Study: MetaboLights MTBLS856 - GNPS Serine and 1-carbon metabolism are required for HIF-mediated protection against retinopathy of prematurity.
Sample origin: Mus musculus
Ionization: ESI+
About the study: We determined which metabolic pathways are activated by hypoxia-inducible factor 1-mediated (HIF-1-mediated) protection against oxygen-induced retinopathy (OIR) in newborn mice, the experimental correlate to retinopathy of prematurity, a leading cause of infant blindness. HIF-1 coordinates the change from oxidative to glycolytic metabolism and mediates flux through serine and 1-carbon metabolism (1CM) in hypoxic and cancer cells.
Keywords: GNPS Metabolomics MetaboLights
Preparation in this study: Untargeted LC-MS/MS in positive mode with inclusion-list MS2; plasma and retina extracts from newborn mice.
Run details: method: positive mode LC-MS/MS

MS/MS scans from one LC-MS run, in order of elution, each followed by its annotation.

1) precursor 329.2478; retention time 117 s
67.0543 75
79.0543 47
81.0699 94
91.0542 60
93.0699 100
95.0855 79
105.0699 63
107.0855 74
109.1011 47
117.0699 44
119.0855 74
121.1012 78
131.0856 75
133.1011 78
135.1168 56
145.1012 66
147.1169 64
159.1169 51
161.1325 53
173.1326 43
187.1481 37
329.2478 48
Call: Composition C22H33O2+; not identified further. Likely class: Fatty Acyls.
Peak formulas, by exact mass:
  67.0543: C5H7+
  79.0543: C6H7+
  81.0699: C6H9+
  91.0542: C7H7+
  93.0699: C7H9+
  95.0855: C7H11+
  105.0699: C8H9+
  107.0855: C8H11+
  109.1011: C8H13+
  117.0699: C9H9+
  119.0855: C9H11+
  121.1012: C9H13+
  131.0856: C10H11+ loss of C12H22O2
  133.1011: C10H13+ loss of C12H20O2
  135.1168: C10H15+ loss of C12H18O2
  145.1012: C11H13+ loss of C11H20O2
  147.1169: C11H15+ loss of C11H18O2
  159.1169: C12H15+ loss of C10H18O2
  161.1325: C12H17+ loss of C10H16O2
  173.1326: C13H17+ loss of C9H16O2
  187.1481: C14H19+ loss of C8H14O2
  329.2478: C22H33O2+ (precursor)

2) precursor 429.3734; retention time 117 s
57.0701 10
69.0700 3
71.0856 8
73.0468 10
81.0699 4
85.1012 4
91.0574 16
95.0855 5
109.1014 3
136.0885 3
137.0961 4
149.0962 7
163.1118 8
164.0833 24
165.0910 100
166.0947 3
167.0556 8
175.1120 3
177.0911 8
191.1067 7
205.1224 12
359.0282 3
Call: Ion C29H49O2+, likely [M+H]+ of C29H48O2; structure open. Likely class: Prenol lipids.
Ranked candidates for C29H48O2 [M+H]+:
  CC(=CCCC(C)CCCC1(C)CCc2c(C)c(O)c(C)c(C)c2O1)CCCC(C)C (0.36)
  Cc1c(C)c2c(c(C)c1O)CCC(C)(CCCC(C)CCCC(C)CCC1CC1C)O2 (0.04)
  other (0.60)
Peak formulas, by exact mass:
  57.0701: C4H9+
  71.0856: C5H11+
  81.0699: C6H9+
  85.1012: C6H13+
  95.0855: C7H11+
  149.0962: C10H13O+
  163.1118: C11H15O+
  164.0833: C10H12O2+•
  165.0910: C10H13O2+
  177.0911: C11H13O2+
  191.1067: C12H15O2+
  205.1224: C13H17O2+

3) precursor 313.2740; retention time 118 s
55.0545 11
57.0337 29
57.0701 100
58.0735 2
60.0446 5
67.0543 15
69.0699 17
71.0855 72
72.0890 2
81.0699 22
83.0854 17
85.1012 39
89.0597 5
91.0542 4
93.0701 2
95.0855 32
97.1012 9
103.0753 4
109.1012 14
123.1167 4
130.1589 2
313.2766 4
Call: Composition C19H37O3+; not identified further. Likely class: Glycerolipids.
Peak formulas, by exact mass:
  55.0545: C4H7+
  57.0337: C3H5O+
  57.0701: C4H9+
  67.0543: C5H7+
  69.0699: C5H9+
  71.0855: C5H11+
  81.0699: C6H9+
  83.0854: C6H11+
  85.1012: C6H13+
  91.0542: C7H7+
  95.0855: C7H11+
  97.1012: C7H13+
  103.0753: C5H11O2+
  109.1012: C8H13+
  123.1167: C9H15+ loss of C10H22O3
  313.2766: C19H37O3+ (precursor)

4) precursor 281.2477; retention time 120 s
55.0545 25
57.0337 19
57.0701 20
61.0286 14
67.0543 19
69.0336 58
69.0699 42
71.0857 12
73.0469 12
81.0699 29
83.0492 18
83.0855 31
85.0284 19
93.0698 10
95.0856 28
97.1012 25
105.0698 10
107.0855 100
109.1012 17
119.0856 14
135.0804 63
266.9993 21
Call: Composition C18H33O2+; not identified further.
Peak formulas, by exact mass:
  55.0545: C4H7+
  57.0337: C3H5O+
  57.0701: C4H9+
  61.0286: C2H5O2+
  67.0543: C5H7+
  69.0336: C4H5O+
  69.0699: C5H9+
  71.0857: C5H11+
  81.0699: C6H9+
  83.0492: C5H7O+ loss of C13H26O
  83.0855: C6H11+ loss of C12H22O2
  85.0284: C4H5O2+ loss of C14H28
  93.0698: C7H9+ loss of C11H24O2
  95.0856: C7H11+ loss of C11H22O2
  97.1012: C7H13+ loss of C11H20O2
  105.0698: C8H9+ loss of C10H24O2
  107.0855: C8H11+ loss of C10H22O2
  109.1012: C8H13+ loss of C10H20O2
  119.0856: C9H11+ loss of C9H22O2
  135.0804: C9H11O+ loss of C9H22O

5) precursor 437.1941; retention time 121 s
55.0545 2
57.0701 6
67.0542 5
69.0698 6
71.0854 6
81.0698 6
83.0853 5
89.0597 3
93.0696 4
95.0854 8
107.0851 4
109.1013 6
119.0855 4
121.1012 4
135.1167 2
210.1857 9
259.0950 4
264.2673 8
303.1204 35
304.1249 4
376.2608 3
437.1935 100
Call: Ion C24H30NaO6+, likely [M+Na]+ of C24H30O6; structure open.
Ranked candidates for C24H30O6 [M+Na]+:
  Dimethyldibenzylidene sorbitol, Cc1ccc(C2OC3COC(c4ccc(C)c(C)c4)OC3C(C(O)CO)O2)cc1C (0.28)
  Cc1ccc(C2OCC(C3OC(c4ccc(C)c(C)c4)OC3C(O)CO)O2)cc1C (0.03)
  CCc1ccc(C2OC3COC(c4ccc(CC)cc4)OC3C(C(O)CO)O2)cc1 (0.03)
  other (0.66)
Peak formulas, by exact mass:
  55.0545: C4H7+
  57.0701: C4H9+
  67.0542: C5H7+
  69.0698: C5H9+
  71.0854: C5H11+
  81.0698: C6H9+
  83.0853: C6H11+
  93.0696: C7H9+
  95.0854: C7H11+
  107.0851: C8H11+
  109.1013: C8H13+
  119.0855: C9H11+
  121.1012: C9H13+
  135.1167: C10H15+
  259.0950: C13H16NaO4+ loss of C11H14O2
  303.1204: C15H20NaO5+ loss of C9H10O
  437.1935: C24H30NaO6+ (precursor)

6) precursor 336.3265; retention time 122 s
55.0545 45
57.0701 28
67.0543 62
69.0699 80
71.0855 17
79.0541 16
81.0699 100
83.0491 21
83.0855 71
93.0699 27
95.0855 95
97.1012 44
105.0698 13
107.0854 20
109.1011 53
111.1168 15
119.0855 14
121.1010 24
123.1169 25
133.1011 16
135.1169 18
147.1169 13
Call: Composition C22H42NO+; not identified further.
Peak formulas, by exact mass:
  55.0545: C4H7+
  57.0701: C4H9+
  67.0543: C5H7+
  69.0699: C5H9+
  71.0855: C5H11+
  79.0541: C6H7+
  81.0699: C6H9+
  83.0491: C5H7O+
  83.0855: C6H11+
  93.0699: C7H9+
  95.0855: C7H11+
  97.1012: C7H13+
  105.0698: C8H9+
  107.0854: C8H11+
  109.1011: C8H13+
  111.1168: C8H15+
  119.0855: C9H11+
  121.1010: C9H13+
  123.1169: C9H15+
  133.1011: C10H13+
  135.1169: C10H15+
  147.1169: C11H15+ loss of C11H27NO

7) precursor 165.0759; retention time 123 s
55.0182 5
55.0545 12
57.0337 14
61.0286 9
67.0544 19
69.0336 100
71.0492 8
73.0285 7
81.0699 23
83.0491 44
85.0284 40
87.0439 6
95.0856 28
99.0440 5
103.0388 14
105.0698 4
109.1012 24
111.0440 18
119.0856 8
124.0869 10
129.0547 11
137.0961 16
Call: Composition C6H13O5+; not identified further.
Peak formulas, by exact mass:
  55.0182: C3H3O+ loss of C3H10O4
  55.0545: C4H7+ loss of C2H6O5
  57.0337: C3H5O+ loss of C3H8O4
  61.0286: C2H5O2+ loss of C4H8O3
  67.0544: C5H7+ loss of CH6O5
  69.0336: C4H5O+ loss of C2H8O4
  71.0492: C4H7O+ loss of C2H6O4
  73.0285: C3H5O2+ loss of C3H8O3
  83.0491: C5H7O+ loss of CH6O4
  85.0284: C4H5O2+ loss of C2H8O3
  87.0439: C4H7O2+ loss of C2H6O3
  99.0440: C5H7O2+ loss of CH6O3
  103.0388: C4H7O3+ loss of C2H6O2
  111.0440: C6H7O2+ loss of 3 H2O
  129.0547: C6H9O3+ loss of 2 H2O

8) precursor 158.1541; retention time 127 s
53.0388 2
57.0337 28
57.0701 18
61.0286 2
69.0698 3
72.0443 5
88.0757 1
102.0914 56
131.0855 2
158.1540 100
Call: Ion C9H20NO+, likely [M+H]+ of C9H19NO; structure open.
Peak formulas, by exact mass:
  57.0337: C3H5O+ loss of C6H15N
  57.0701: C4H9+ loss of C5H11NO
  69.0698: C5H9+ loss of C4H11NO
  72.0443: C3H6NO+ loss of C6H14
  102.0914: C5H12NO+ loss of C4H8
  158.1540: C9H20NO+ (precursor)

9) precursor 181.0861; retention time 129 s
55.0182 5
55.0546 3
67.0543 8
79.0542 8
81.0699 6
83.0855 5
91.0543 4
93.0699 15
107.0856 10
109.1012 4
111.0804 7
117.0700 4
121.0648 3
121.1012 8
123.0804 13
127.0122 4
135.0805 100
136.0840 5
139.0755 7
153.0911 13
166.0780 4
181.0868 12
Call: Composition C10H13O3+; not identified further.
Peak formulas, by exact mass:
  55.0182: C3H3O+ loss of C7H10O2
  67.0543: C5H7+ loss of C5H6O3
  79.0542: C6H7+ loss of C4H6O3
  81.0699: C6H9+ loss of C4H4O3
  83.0855: C6H11+ loss of C4H2O3
  91.0543: C7H7+ loss of C3H6O3
  93.0699: C7H9+ loss of C3H4O3
  107.0856: C8H11+ loss of C2H2O3
  111.0804: C7H11O+ loss of C3H2O2
  123.0804: C8H11O+ loss of C2H2O2
  135.0805: C9H11O+ loss of CH2O2
  139.0755: C8H11O2+ loss of C2H2O
  153.0911: C9H13O2+ loss of CO
  181.0868: C10H13O3+ (precursor)

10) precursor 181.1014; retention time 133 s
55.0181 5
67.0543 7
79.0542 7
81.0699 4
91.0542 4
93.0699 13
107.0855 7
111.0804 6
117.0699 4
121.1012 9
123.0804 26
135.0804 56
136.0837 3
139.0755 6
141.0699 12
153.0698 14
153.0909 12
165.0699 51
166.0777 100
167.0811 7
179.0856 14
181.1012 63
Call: Composition C14H13+; not identified further.
Peak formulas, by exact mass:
  67.0543: C5H7+ loss of C9H6
  79.0542: C6H7+ loss of C8H6
  93.0699: C7H9+ loss of C7H4
  141.0699: C11H9+ loss of C3H4
  153.0698: C12H9+ loss of C2H4
  165.0699: C13H9+ loss of CH4
  166.0777: C13H10+•
  181.1012: C14H13+ (precursor)

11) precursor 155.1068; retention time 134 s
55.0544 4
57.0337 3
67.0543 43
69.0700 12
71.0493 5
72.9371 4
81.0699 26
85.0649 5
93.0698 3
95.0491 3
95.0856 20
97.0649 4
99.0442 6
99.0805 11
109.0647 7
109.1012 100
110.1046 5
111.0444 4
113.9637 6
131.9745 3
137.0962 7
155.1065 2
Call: Ion C9H15O2+, likely [M+H]+ of C9H14O2; structure open.
Ranked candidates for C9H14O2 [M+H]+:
  5-pent-1-enyloxolan-2-one, CCCC=CC1CCC(=O)O1 (0.21)
  other (0.79)
Peak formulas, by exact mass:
  67.0543: C5H7+ loss of C4H8O2
  69.0700: C5H9+ loss of C4H6O2
  71.0493: C4H7O+ loss of C5H8O
  81.0699: C6H9+ loss of C3H6O2
  85.0649: C5H9O+ loss of C4H6O
  95.0856: C7H11+ loss of C2H4O2
  97.0649: C6H9O+ loss of C3H6O
  99.0442: C5H7O2+ loss of C4H8
  99.0805: C6H11O+ loss of C3H4O
  109.0647: C7H9O+ loss of C2H6O
  109.1012: C8H13+ loss of CH2O2
  137.0962: C9H13O+ loss of H2O
  155.1065: C9H15O2+ (precursor)

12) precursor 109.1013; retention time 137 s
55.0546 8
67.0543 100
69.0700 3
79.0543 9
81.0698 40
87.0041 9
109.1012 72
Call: Composition C8H13+; not identified further.
Peak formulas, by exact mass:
  55.0546: C4H7+ loss of C4H6
  67.0543: C5H7+ loss of C3H6
  79.0543: C6H7+ loss of C2H6
  81.0698: C6H9+ loss of C2H4
  109.1012: C8H13+ (precursor)
